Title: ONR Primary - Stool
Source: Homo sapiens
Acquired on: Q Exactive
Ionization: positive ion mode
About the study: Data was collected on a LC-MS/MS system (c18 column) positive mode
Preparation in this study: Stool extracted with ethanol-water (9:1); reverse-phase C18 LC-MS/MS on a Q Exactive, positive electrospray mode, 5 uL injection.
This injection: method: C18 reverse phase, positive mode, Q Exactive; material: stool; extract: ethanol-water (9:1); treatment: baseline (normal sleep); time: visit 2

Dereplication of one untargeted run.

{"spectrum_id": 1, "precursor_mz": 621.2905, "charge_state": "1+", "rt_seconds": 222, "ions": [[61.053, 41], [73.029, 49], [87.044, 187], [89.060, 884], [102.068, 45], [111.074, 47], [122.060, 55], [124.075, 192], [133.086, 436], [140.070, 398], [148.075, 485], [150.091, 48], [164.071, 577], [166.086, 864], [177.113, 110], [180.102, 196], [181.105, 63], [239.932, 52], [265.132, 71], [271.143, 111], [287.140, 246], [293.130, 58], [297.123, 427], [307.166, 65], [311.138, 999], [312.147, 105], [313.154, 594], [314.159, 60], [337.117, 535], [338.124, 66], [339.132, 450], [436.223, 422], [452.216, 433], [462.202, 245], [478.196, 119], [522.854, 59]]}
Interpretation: Likely formula C33H40N4O8 ([M+H]+, ion C33H41N4O8+). Likely class: Tetrapyrroles and derivatives.
Peak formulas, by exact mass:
  73.029 C3H5O2+
  87.044 C4H7O2+
  122.060 C7H8NO+
  124.075 C7H10NO+
  140.070 C7H10NO2+
  148.075 C9H10NO+
  150.091 C9H12NO+
  164.071 C9H10NO2+
  166.086 C9H12NO2+
  180.102 C10H14NO2+
  271.143 C16H19N2O2+
  287.140 C16H19N2O3+
  297.123 C17H17N2O3+
  307.166 C16H23N2O4+
  311.138 C18H19N2O3+
  312.147 C18H20N2O3+•
  313.154 C18H21N2O3+
  337.117 C16H19NO7+•
  338.124 C16H20NO7+
  339.132 C16H21NO7+•
  436.223 C25H30N3O4+
  452.216 C25H30N3O5+
  462.202 C26H28N3O5+
  478.196 C26H28N3O6+

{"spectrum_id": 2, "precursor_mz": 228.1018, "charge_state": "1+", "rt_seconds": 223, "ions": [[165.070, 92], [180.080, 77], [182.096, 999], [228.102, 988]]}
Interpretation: Composition C14H14NO2+; not identified further.
Peak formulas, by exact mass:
  165.070 C13H9+ loss of CH5NO2
  180.080 C13H10N+ loss of CH4O2
  182.096 C13H12N+ loss of CH2O2
  228.102 C14H14NO2+ precursor

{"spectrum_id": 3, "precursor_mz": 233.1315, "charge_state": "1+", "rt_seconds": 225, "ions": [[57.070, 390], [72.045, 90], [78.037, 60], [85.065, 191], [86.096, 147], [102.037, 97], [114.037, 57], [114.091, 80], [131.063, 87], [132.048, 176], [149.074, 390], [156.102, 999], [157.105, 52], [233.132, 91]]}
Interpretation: Likely formula C10H20N2O2S ([M+H]+, ion C10H21N2O2S+). Likely class: Carboxylic acids and derivatives.
Possible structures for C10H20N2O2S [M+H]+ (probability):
  CCC(C)C(=O)NCCC(=O)NCCS (in silico) (15%)
  not listed (85%)
Peak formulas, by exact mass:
  57.070 C4H9+
  72.045 C3H6NO+
  78.037 C2H8NS+
  85.065 C5H9O+
  86.096 C5H12N+
  102.037 C4H8NS+
  114.037 C5H8NS+
  114.091 C6H12NO+
  131.063 C5H11N2S+
  132.048 C5H10NOS+
  149.074 C5H13N2OS+ loss of C5H8O
  156.102 C8H14NO2+ loss of C2H7NS
  233.132 C10H21N2O2S+ precursor

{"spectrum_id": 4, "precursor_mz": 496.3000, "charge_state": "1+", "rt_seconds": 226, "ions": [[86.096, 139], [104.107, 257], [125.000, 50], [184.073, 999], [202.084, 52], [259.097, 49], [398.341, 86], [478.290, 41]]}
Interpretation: Lipid PC 15:0 (C23H46NO8P, [M+H]+); chains and positions are not fixed.
Peak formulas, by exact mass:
  86.096 C5H12N+
  104.107 C5H14NO+
  125.000 C2H6O4P+
  184.073 C5H15NO4P+
  202.084 C5H17NO5P+
  259.097 C15H15O4+

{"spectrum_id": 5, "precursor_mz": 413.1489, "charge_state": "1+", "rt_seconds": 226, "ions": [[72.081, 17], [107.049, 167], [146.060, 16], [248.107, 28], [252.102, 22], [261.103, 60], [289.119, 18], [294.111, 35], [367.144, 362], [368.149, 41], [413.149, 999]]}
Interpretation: Likely formula C25H20N2O4 ([M+H]+, ion C25H21N2O4+).
Peak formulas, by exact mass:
  72.081 C4H10N+
  107.049 C7H7O+
  146.060 C9H8NO+
  248.107 C17H14NO+
  252.102 C16H14NO2+
  261.103 C17H13N2O+
  294.111 C18H16NO3+
  367.144 C24H19N2O2+ loss of CH2O2
  413.149 C25H21N2O4+ precursor

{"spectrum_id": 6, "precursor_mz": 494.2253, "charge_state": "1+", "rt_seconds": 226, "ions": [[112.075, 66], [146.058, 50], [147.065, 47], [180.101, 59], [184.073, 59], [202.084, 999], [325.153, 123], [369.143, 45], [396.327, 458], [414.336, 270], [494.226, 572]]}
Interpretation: No confident match or formula.

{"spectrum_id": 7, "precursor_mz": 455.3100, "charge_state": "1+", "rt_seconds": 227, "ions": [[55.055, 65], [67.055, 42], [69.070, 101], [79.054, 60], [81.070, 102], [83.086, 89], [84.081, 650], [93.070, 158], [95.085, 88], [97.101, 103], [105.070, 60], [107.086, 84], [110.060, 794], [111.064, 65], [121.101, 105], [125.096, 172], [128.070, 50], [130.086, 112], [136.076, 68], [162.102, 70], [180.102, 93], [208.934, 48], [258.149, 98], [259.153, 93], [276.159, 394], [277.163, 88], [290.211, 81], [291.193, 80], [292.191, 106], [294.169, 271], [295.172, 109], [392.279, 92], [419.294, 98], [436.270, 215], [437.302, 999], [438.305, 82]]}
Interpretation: Tentative composition C24H43N2O6+.
Peak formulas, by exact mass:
  55.055 C4H7+
  67.055 C5H7+
  69.070 C5H9+
  79.054 C6H7+
  81.070 C6H9+
  83.086 C6H11+
  84.081 C5H10N+
  93.070 C7H9+
  95.085 C7H11+
  97.101 C7H13+
  105.070 C8H9+
  107.086 C8H11+
  110.060 C6H8NO+
  121.101 C9H13+
  125.096 C8H13O+
  128.070 C6H10NO2+
  130.086 C6H12NO2+
  136.076 C8H10NO+
  180.102 C10H14NO2+
  290.211 C18H28NO2+
  292.191 C17H26NO3+
  294.169 C16H24NO4+
  392.279 C23H38NO4+ loss of CH5NO2
  437.302 C24H41N2O5+ loss of H2O

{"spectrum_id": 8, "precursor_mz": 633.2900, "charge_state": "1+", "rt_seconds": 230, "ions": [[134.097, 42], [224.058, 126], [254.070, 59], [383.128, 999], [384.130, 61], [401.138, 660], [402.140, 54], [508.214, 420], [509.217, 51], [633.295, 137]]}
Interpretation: Formula C33H35F3N8O2 ([M+H]+), rings plus double bonds: 19. No structure assigned.
Peak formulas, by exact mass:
  224.058 C8H7FN5O2+
  383.128 C21H14FN7+•
  508.214 C30H27FN5O2+
  633.295 C33H36F3N8O2+ precursor

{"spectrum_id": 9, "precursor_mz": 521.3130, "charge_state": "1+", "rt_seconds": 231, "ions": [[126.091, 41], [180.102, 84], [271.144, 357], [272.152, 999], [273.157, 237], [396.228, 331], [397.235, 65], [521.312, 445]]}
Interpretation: No confident match or formula.

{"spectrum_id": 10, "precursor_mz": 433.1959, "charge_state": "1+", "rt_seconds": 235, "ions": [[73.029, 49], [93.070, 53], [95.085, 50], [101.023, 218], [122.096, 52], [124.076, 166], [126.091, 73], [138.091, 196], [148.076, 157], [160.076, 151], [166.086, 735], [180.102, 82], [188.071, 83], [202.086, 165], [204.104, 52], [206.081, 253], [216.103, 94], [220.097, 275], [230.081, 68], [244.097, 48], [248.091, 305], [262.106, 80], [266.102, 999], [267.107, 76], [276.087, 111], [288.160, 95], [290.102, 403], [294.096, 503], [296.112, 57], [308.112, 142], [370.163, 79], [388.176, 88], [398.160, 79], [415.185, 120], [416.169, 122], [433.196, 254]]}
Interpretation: Composition C22H29N2O7+; not identified further.
Peak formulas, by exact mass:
  73.029 C3H5O2+
  93.070 C7H9+
  95.085 C7H11+
  101.023 C4H5O3+
  122.096 C8H12N+
  124.076 C7H10NO+
  126.091 C7H12NO+
  138.091 C8H12NO+
  148.076 C9H10NO+
  160.076 C10H10NO+
  166.086 C9H12NO2+
  180.102 C10H14NO2+
  188.071 C11H10NO2+
  202.086 C12H12NO2+
  206.081 C11H12NO3+
  216.103 C13H14NO2+
  220.097 C12H14NO3+
  230.081 C13H12NO3+
  244.097 C14H14NO3+
  248.091 C13H14NO4+
  266.102 C13H16NO5+
  276.087 C14H14NO5+
  288.160 C17H22NO3+
  290.102 C15H16NO5+
  294.096 C14H16NO6+
  296.112 C14H18NO6+
  308.112 C15H18NO6+
  370.163 C21H24NO5+ loss of CH5NO2
  388.176 C21H26NO6+ loss of CH3NO
  398.160 C22H24NO6+ loss of H2O + NH3
  415.185 C22H27N2O6+ loss of H2O
  416.169 C22H26NO7+ loss of NH3
  433.196 C22H29N2O7+ precursor

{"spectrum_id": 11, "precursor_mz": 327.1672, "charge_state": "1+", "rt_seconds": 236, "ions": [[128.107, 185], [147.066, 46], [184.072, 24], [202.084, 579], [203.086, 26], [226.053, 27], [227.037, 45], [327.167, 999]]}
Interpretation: Unassigned.

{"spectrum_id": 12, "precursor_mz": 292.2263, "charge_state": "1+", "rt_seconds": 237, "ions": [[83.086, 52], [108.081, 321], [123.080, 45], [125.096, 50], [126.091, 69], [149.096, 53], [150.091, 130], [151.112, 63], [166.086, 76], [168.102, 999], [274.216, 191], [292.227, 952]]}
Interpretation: Composition C18H30NO2+; not identified further.
Peak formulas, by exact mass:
  83.086 C6H11+
  123.080 C8H11O+
  125.096 C8H13O+
  149.096 C10H13O+
  150.091 C9H12NO+
  151.112 C10H15O+
  166.086 C9H12NO2+
  168.102 C9H14NO2+
  274.216 C18H28NO+ loss of H2O
  292.227 C18H30NO2+ precursor

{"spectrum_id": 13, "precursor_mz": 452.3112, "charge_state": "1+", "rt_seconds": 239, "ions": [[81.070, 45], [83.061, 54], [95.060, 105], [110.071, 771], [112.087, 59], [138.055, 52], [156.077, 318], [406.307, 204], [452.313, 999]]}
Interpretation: Level 3: related to FA 18:2 amide of histidine, with +H2O2 (+34.0055 Da). 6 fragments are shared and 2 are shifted. Formula C24H41N3O5, [M+H]+. Reads as two hydroxyls across a double bond. The link is tentative.
Peak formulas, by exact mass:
  81.070 C6H9+
  83.061 C4H7N2+
  95.060 C5H7N2+
  110.071 C5H8N3+
  112.087 C5H10N3+
  156.077 C6H10N3O2+
  406.307 C23H40N3O3+ loss of CH2O2
  452.313 C24H42N3O5+ precursor

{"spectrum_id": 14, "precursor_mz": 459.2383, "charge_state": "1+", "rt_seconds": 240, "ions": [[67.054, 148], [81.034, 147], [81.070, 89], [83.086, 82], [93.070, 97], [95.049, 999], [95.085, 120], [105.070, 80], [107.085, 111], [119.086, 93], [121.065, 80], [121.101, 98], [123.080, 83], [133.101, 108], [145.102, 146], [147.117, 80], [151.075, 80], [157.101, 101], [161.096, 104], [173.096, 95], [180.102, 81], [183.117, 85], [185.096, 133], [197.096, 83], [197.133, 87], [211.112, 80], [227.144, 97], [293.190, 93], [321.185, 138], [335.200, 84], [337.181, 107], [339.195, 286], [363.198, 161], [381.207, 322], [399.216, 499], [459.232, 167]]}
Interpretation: Composition C26H35O7+; not identified further.
Peak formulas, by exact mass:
  67.054 C5H7+
  81.034 C5H5O+
  81.070 C6H9+
  83.086 C6H11+
  93.070 C7H9+
  95.049 C6H7O+
  95.085 C7H11+
  105.070 C8H9+
  107.085 C8H11+
  119.086 C9H11+
  121.065 C8H9O+
  121.101 C9H13+
  123.080 C8H11O+
  133.101 C10H13+
  145.102 C11H13+
  147.117 C11H15+
  151.075 C9H11O2+
  157.101 C12H13+
  161.096 C11H13O+
  173.096 C12H13O+
  183.117 C14H15+
  185.096 C13H13O+
  197.096 C14H13O+
  197.133 C15H17+
  211.112 C15H15O+
  227.144 C16H19O+
  293.190 C21H25O+
  321.185 C22H25O2+
  335.200 C23H27O2+
  337.181 C22H25O3+
  339.195 C22H27O3+
  381.207 C24H29O4+ loss of C2H6O3
  399.216 C24H31O5+ loss of C2H4O2

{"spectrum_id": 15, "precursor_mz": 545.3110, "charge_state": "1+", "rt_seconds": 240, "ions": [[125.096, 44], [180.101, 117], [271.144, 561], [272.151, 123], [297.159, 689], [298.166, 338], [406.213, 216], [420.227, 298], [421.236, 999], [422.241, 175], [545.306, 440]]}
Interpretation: No annotation.

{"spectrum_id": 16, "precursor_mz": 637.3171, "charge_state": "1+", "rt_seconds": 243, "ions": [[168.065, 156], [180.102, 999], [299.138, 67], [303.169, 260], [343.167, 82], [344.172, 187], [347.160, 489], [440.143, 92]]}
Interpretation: No annotation.

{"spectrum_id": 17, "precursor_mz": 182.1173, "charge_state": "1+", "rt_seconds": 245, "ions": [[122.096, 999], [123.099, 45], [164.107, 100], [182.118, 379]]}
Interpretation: Composition C10H16NO2+; not identified further.
Peak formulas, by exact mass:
  122.096 C8H12N+ loss of C2H4O2
  164.107 C10H14NO+ loss of H2O
  182.118 C10H16NO2+ precursor

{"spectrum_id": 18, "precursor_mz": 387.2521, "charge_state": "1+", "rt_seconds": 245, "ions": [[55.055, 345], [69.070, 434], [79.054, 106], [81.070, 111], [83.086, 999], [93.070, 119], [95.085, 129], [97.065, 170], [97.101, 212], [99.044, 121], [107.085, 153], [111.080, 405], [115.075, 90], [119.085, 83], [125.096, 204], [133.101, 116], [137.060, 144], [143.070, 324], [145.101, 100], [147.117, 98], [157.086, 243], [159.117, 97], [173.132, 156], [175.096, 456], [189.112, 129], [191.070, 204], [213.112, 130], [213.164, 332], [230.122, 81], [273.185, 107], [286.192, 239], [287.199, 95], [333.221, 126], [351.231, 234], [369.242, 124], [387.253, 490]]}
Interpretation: Tentative composition C24H35O4+.
Peak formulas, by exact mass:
  55.055 C4H7+
  69.070 C5H9+
  79.054 C6H7+
  81.070 C6H9+
  83.086 C6H11+
  93.070 C7H9+
  95.085 C7H11+
  97.065 C6H9O+
  97.101 C7H13+
  99.044 C5H7O2+
  107.085 C8H11+
  111.080 C7H11O+
  115.075 C6H11O2+
  119.085 C9H11+
  125.096 C8H13O+
  133.101 C10H13+
  137.060 C8H9O2+
  143.070 C7H11O3+
  145.101 C11H13+
  147.117 C11H15+
  157.086 C8H13O3+
  159.117 C12H15+
  173.132 C13H17+
  175.096 C8H15O4+
  189.112 C9H17O4+
  191.070 C11H11O3+
  213.112 C11H17O4+
  213.164 C16H21+
  273.185 C18H25O2+
  286.192 C19H26O2+•
  333.221 C24H29O+ loss of 3 H2O
  351.231 C24H31O2+ loss of 2 H2O
  369.242 C24H33O3+ loss of H2O
  387.253 C24H35O4+ precursor
